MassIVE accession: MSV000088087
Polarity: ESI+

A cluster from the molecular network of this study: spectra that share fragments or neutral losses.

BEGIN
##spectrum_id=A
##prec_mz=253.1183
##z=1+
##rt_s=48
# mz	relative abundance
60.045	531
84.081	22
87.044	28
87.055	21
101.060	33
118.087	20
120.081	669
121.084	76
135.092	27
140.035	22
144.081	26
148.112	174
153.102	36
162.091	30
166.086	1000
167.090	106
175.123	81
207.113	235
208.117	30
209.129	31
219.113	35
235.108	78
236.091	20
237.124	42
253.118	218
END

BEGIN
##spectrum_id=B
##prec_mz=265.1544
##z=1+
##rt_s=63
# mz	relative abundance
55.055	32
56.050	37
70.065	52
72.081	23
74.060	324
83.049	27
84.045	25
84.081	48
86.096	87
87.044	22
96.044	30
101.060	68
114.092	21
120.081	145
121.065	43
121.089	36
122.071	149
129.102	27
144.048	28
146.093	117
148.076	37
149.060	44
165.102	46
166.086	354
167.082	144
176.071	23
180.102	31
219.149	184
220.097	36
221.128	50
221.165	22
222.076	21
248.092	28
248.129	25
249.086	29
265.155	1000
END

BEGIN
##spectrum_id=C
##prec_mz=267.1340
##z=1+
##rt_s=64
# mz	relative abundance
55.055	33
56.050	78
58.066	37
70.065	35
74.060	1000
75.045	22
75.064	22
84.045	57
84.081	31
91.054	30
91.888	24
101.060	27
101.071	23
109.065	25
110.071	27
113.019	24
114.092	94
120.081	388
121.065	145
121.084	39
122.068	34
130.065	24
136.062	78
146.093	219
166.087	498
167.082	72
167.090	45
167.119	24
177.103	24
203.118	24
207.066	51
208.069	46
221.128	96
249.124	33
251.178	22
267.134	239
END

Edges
C - B: 1.980 (+O -CH2)
C - A: 14.016 (+CH2)

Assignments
C: Level 3: C13H18N2O4 | [M+H]+ | H-Thr-Phe-OH or isomer | CC(O)C(N)C(=O)NC(Cc1ccccc1)C(=O)O
B: Ion C14H21N2O3+, likely [M+H]+ of C14H20N2O3; structure open.
A: C12H16N2O4, [M+H]+: Ser-phe or an isomer (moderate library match). NC(CO)C(=O)NC(Cc1ccccc1)C(=O)O
